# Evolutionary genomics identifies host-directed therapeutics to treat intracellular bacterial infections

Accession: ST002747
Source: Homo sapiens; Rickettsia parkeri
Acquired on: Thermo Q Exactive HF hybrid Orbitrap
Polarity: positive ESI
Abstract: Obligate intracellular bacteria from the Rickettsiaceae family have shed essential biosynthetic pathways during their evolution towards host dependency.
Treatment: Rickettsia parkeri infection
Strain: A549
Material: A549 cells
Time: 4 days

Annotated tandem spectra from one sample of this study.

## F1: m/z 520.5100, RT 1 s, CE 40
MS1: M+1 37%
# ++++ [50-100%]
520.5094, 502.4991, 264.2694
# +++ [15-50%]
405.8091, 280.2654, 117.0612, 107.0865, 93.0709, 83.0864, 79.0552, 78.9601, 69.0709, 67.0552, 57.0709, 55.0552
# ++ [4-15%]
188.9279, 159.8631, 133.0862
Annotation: Head-group and chain ions give ceramide: Cer 18:1;O2/16:0, C34H67NO3, [M+H-H2O]+.
Fragment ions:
  55.0552 C4H7+
  57.0709 C4H9+
  67.0552 C5H7+
  69.0709 C5H9+
  79.0552 C6H7+
  83.0864 C6H11+
  93.0709 C7H9+
  107.0865 C8H11+
  264.2694 C18H34N+
  280.2654 C18H34NO+
  520.5094 C34H66NO2+ (precursor)

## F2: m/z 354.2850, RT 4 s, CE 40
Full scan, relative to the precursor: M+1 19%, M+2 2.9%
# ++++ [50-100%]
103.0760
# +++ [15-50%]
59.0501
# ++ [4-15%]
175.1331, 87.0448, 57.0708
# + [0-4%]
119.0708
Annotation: Ion C17H40NO6+, likely [M+NH4]+ of C17H36O6; structure open.
Fragment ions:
  57.0708 C4H9+
  59.0501 C3H7O+
  87.0448 C4H7O2+
  103.0760 C5H11O2+
  175.1331 C9H19O3+
Structure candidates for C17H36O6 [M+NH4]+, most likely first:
  CCCCOCCOCCOCOCCOCCOCCCC, p=38%
  other, p=62%

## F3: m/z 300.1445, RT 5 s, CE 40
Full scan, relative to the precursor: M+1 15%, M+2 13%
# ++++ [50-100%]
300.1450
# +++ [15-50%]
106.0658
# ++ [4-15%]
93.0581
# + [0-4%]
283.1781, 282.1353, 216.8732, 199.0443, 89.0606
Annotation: Level 4: C14H21NO6 | [M+H]+.
Fragment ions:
  89.0606 C4H9O2+
  93.0581 C6H7N+•
  106.0658 C7H8N+
  282.1353 C14H20NO5+ loss of H2O
  300.1450 C14H22NO6+ (precursor)

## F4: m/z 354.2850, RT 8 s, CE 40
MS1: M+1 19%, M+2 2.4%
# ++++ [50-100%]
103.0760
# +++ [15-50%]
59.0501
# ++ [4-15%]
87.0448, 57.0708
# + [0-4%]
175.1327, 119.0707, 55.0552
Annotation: Ion C17H40NO6+, likely [M+NH4]+ of C17H36O6; structure open. Likely class: Organooxygen compounds.
Fragment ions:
  57.0708 C4H9+
  59.0501 C3H7O+
  87.0448 C4H7O2+
  103.0760 C5H11O2+
Structure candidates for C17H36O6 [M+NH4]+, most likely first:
  CCCCOCCOCCOCOCCOCCOCCCC, p=38%
  other, p=62%

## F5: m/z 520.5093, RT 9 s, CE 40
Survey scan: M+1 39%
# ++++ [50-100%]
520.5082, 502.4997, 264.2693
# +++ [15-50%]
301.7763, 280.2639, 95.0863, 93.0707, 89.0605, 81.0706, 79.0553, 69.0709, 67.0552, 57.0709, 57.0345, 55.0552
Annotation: Lipid: Cer 18:1;O2/16:0 (C34H67NO3, [M+H-H2O]+).
Fragment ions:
  55.0552 C4H7+
  57.0345 C3H5O+
  57.0709 C4H9+
  67.0552 C5H7+
  69.0709 C5H9+
  79.0553 C6H7+
  81.0706 C6H9+
  93.0707 C7H9+
  95.0863 C7H11+
  520.5082 C34H66NO2+ (precursor)

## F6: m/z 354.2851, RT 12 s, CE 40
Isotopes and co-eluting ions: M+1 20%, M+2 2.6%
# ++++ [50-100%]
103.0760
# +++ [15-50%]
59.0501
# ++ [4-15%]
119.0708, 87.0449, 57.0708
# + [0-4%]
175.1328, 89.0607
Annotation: Ion C17H40NO6+, likely [M+NH4]+ of C17H36O6; structure open. Likely class: Organooxygen compounds.
Fragment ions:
  57.0708 C4H9+
  59.0501 C3H7O+
  87.0449 C4H7O2+
  103.0760 C5H11O2+
  119.0708 C5H11O3+
Structure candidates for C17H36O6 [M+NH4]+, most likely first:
  CCCCOCCOCCOCOCCOCCOCCCC, p=38%
  other, p=62%

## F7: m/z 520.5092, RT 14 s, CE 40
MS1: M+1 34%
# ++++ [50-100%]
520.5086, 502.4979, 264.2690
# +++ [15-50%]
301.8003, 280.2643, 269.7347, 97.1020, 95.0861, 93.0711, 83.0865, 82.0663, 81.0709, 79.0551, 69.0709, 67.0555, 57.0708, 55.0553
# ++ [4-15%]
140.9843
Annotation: Fragments are those of a ceramide. Mass fits Cer 18:1;O2/16:0, C34H67NO3, as [M+H-H2O]+. Double-bond positions are not determined.
Fragment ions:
  55.0553 C4H7+
  57.0708 C4H9+
  67.0555 C5H7+
  69.0709 C5H9+
  79.0551 C6H7+
  81.0709 C6H9+
  82.0663 C5H8N+
  83.0865 C6H11+
  93.0711 C7H9+
  95.0861 C7H11+
  97.1020 C7H13+
  280.2643 C18H34NO+
  520.5086 C34H66NO2+ (precursor)

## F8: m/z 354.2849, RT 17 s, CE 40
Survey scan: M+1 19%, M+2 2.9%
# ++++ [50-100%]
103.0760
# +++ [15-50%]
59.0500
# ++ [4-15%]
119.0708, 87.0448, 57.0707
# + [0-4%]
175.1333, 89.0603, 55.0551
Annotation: Ion C17H40NO6+, likely [M+NH4]+ of C17H36O6; structure open.
Fragment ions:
  57.0707 C4H9+
  59.0500 C3H7O+
  87.0448 C4H7O2+
  103.0760 C5H11O2+
  119.0708 C5H11O3+
Structure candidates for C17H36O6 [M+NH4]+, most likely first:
  CCCCOCCOCCOCOCCOCCOCCCC, p=38%
  other, p=62%

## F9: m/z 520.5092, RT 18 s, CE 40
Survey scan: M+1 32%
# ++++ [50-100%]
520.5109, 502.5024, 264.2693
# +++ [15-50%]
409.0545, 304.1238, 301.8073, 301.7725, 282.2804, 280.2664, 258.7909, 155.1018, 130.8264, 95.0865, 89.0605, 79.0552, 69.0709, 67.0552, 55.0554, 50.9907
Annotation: Head-group and chain ions give ceramide: Cer 18:1;O2/16:0, C34H67NO3, [M+H-H2O]+.
Fragment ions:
  55.0554 C4H7+
  67.0552 C5H7+
  69.0709 C5H9+
  79.0552 C6H7+
  95.0865 C7H11+
  264.2693 C18H34N+
  282.2804 C18H36NO+
  502.5024 C34H64NO+ loss of H2O
  520.5109 C34H66NO2+ (precursor)

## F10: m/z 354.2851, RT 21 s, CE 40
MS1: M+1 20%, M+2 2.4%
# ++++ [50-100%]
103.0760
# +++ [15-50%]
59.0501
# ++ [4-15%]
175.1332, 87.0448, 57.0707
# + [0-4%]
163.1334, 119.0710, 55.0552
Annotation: Ion C17H40NO6+, likely [M+NH4]+ of C17H36O6; structure open.
Fragment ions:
  57.0707 C4H9+
  59.0501 C3H7O+
  87.0448 C4H7O2+
  103.0760 C5H11O2+
  175.1332 C9H19O3+
Structure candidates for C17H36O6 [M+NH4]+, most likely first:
  CCCCOCCOCCOCOCCOCCOCCCC, p=38%
  other, p=62%

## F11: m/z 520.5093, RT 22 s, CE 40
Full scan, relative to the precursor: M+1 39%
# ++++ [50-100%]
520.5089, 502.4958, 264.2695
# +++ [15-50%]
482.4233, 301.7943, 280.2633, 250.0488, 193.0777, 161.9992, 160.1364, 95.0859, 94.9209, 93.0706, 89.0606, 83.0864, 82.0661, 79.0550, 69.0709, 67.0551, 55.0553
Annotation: [M+H-H2O]+ of Cer 18:1;O2/16:0, C34H67NO3 (rule-based lipid annotation).
Fragment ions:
  55.0553 C4H7+
  67.0551 C5H7+
  69.0709 C5H9+
  79.0550 C6H7+
  82.0661 C5H8N+
  83.0864 C6H11+
  93.0706 C7H9+
  95.0859 C7H11+
  264.2695 C18H34N+
  520.5089 C34H66NO2+ (precursor)

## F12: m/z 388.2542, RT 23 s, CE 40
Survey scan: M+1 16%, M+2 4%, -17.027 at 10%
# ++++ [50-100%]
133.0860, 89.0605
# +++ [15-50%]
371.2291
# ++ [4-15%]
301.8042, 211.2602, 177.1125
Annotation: Best structure, with high confidence: Octaethylene glycol, OCCOCCOCCOCCOCCOCCOCCOCCO (C16H34O9, [M+NH4]+).
Fragment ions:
  89.0605 C4H9O2+ (piece *CCOCCO)
  133.0860 C6H13O3+ (piece *CCOCCOCCO)
  177.1125 C8H17O4+ (piece *CCOCCOCCOCCO)
  371.2291 C16H35O9+ loss of NH3
Structure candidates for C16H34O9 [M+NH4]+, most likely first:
  Octaethylene glycol, OCCOCCOCCOCCOCCOCCOCCOCCO, p=90%
  other, p=10%
